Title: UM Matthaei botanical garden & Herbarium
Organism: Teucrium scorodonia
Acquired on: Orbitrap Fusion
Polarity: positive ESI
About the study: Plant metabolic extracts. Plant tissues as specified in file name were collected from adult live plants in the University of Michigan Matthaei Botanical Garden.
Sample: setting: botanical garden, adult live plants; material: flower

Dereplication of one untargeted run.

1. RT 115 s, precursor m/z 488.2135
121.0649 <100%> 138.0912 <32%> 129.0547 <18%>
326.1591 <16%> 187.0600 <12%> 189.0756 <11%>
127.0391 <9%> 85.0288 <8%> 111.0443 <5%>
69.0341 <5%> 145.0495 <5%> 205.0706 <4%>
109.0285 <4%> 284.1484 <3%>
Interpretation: C22H34NO11+; most likely C22H33NO11 as [M+H]+. No structure assigned.
Peak assignments: 69.0341 = C4H5O+ | 85.0288 = C4H5O2+ | 109.0285 = C6H5O2+ | 111.0443 = C6H7O2+ | 121.0649 = C8H9O+ | 127.0391 = C6H7O3+ | 129.0547 = C6H9O3+ | 138.0912 = C8H12NO+ | 145.0495 = C6H9O4+ | 187.0600 = C8H11O5+ | 189.0756 = C8H13O5+ | 205.0706 = C8H13O6+ | 326.1591 = C16H24NO6+

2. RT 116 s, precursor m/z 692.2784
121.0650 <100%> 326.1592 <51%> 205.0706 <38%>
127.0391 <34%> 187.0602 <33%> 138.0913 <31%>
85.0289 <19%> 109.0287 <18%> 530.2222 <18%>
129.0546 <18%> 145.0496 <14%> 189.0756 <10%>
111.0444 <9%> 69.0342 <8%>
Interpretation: C30H46NO17+; most likely C30H45NO17 as [M+H]+. No structure assigned.
Peak assignments: 69.0342 = C4H5O+ | 85.0289 = C4H5O2+ | 109.0287 = C6H5O2+ | 111.0444 = C6H7O2+ | 121.0650 = C8H9O+ | 127.0391 = C6H7O3+ | 129.0546 = C6H9O3+ | 138.0913 = C8H12NO+ | 145.0496 = C6H9O4+ | 187.0602 = C8H11O5+ | 189.0756 = C8H13O5+ | 205.0706 = C8H13O6+ | 326.1592 = C16H24NO6+ | 530.2222 = C24H36NO12+

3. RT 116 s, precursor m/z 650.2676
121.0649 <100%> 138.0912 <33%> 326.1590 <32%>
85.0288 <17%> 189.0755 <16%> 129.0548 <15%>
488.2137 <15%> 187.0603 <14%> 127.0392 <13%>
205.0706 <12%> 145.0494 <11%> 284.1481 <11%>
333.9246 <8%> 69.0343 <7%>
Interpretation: C28H44NO16+; most likely C28H43NO16 as [M+H]+. No structure assigned. Likely class: Organooxygen compounds.
Peak assignments: 69.0343 = C4H5O+ | 85.0288 = C4H5O2+ | 121.0649 = C8H9O+ | 127.0392 = C6H7O3+ | 129.0548 = C6H9O3+ | 138.0912 = C8H12NO+ | 145.0494 = C6H9O4+ | 187.0603 = C8H11O5+ | 189.0755 = C8H13O5+ | 205.0706 = C8H13O6+ | 284.1481 = C14H22NO5+ | 326.1590 = C16H24NO6+ | 488.2137 = C22H34NO11+

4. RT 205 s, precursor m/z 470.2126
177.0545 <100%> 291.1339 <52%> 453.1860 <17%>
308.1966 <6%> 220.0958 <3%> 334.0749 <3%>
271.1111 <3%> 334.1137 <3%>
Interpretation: Ion formula C21H32N3O9+; adduct and structure open.
Candidates for C21H28N2O9 [M+NH4]+, with the chance of each: COc1cc(C=CC(=O)NC2CCCNC2=O)ccc1OC1OC(CO)C(O)C(O)C1O (in silico): 0.13 | something else: 0.87
Peak assignments: 177.0545 = C10H9O3+ | 291.1339 = C15H19N2O4+ | 308.1966 = C16H26N3O3+ | 453.1860 = C21H29N2O9+

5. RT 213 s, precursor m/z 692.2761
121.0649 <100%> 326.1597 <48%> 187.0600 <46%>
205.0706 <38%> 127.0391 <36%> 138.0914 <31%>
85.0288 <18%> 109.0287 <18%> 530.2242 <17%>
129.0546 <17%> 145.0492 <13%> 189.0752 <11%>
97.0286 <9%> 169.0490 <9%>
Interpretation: Ion formula C30H46NO17+; adduct and structure open.
Peak assignments: 85.0288 = C4H5O2+ | 97.0286 = C5H5O2+ | 109.0287 = C6H5O2+ | 121.0649 = C8H9O+ | 127.0391 = C6H7O3+ | 129.0546 = C6H9O3+ | 138.0914 = C8H12NO+ | 145.0492 = C6H9O4+ | 169.0490 = C8H9O4+ | 187.0600 = C8H11O5+ | 189.0752 = C8H13O5+ | 205.0706 = C8H13O6+ | 326.1597 = C16H24NO6+ | 530.2242 = C24H36NO12+

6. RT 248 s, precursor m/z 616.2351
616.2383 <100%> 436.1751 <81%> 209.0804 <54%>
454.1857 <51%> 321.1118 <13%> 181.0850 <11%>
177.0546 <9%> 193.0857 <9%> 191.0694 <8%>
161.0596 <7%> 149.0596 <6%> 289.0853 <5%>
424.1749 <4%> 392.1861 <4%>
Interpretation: No confident match or formula.

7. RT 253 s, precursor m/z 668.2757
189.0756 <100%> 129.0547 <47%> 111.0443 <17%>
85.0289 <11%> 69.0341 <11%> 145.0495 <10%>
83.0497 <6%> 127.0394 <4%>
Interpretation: C28H46NO17+; most likely C28H42O17 as [M+NH4]+. No structure assigned.
Peak assignments: 69.0341 = C4H5O+ | 83.0497 = C5H7O+ | 85.0289 = C4H5O2+ | 111.0443 = C6H7O2+ | 129.0547 = C6H9O3+ | 145.0495 = C6H9O4+ | 189.0756 = C8H13O5+

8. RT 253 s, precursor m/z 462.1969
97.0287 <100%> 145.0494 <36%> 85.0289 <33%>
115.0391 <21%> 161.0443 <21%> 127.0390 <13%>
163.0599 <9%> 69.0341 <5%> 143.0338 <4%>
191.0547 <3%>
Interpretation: Level 3: related to the [M+NH4]+ ion of Phenylethanol + Hex-Pen, OCC1(O)COC(OCC2OC(OCCc3ccccc3)C(O)C(O)C2O)C1O, with +CO (+27.9949 Da). Likely C20H28O11, observed as [M+NH4]+. Treat the relationship as a lead only.
Peak assignments: 85.0289 = C4H5O2+ | 97.0287 = C5H5O2+ | 115.0391 = C5H7O3+ | 127.0390 = C6H7O3+ | 143.0338 = C6H7O4+ | 145.0494 = C6H9O4+ | 161.0443 = C6H9O5+ | 163.0599 = C6H11O5+ | 191.0547 = C7H11O6+

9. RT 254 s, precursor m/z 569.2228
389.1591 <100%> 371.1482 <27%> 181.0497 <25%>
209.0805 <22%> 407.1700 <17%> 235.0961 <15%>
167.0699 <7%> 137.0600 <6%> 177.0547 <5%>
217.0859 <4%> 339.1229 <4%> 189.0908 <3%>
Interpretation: C27H37O13+; most likely C27H36O13 as [M+H]+. No structure assigned. Likely class: Lignan glycosides.
Peak assignments: 137.0600 = C8H9O2+ | 167.0699 = C9H11O3+ | 177.0547 = C10H9O3+ | 181.0497 = C9H9O4+ | 209.0805 = C11H13O4+ | 217.0859 = C13H13O3+ | 235.0961 = C13H15O4+ | 371.1482 = C21H23O6+ | 389.1591 = C21H25O7+ | 407.1700 = C21H27O8+

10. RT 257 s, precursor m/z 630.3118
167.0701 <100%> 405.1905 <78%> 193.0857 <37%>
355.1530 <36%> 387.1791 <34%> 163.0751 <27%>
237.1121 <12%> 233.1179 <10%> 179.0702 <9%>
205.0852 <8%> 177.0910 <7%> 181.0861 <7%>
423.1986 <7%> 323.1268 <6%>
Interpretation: C30H48NO13+; most likely C30H44O13 as [M+NH4]+. No structure assigned.
Peak assignments: 163.0751 = C10H11O2+ | 167.0701 = C9H11O3+ | 177.0910 = C11H13O2+ | 179.0702 = C10H11O3+ | 181.0861 = C10H13O3+ | 193.0857 = C11H13O3+ | 205.0852 = C12H13O3+ | 233.1179 = C14H17O3+ | 237.1121 = C13H17O4+ | 323.1268 = C20H19O4+ | 405.1905 = C22H29O7+

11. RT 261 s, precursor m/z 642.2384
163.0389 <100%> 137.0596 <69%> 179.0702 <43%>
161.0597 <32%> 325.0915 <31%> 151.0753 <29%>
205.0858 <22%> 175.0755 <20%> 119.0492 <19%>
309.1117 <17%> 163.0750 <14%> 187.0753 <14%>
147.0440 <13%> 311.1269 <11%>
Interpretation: Level 3: related to the [M+NH4]+ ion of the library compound, COc1ccc(C(OC2OC(CO)C(O)C(O)C2O)C(CO)Oc2ccc(C=CCO)cc2OC)cc1O, with +C3H2O3 (+86.0004 Da). Formula C29H36O15, [M+NH4]+. The scaffold is a hypothesis.
Peak assignments: 119.0492 = C8H7O+ | 137.0596 = C8H9O2+ | 147.0440 = C9H7O2+ | 151.0753 = C9H11O2+ | 161.0597 = C10H9O2+ | 163.0389 = C9H7O3+ | 163.0750 = C10H11O2+ | 175.0755 = C11H11O2+ | 179.0702 = C10H11O3+ | 187.0753 = C12H11O2+ | 205.0858 = C12H13O3+ | 309.1117 = C19H17O4+ | 311.1269 = C19H19O4+

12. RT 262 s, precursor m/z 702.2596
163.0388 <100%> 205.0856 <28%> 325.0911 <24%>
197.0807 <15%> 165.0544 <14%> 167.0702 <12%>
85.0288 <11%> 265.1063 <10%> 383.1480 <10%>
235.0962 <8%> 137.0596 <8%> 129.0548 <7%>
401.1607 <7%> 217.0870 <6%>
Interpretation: C31H44NO17+; most likely C31H40O17 as [M+NH4]+. No structure assigned.
Peak assignments: 85.0288 = C4H5O2+ | 129.0548 = C6H9O3+ | 137.0596 = C8H9O2+ | 163.0388 = C9H7O3+ | 165.0544 = C9H9O3+ | 167.0702 = C9H11O3+ | 197.0807 = C10H13O4+ | 205.0856 = C12H13O3+ | 217.0870 = C13H13O3+ | 235.0962 = C13H15O4+ | 265.1063 = C14H17O5+ | 325.0911 = C15H17O8+ | 383.1480 = C22H23O6+ | 401.1607 = C22H25O7+
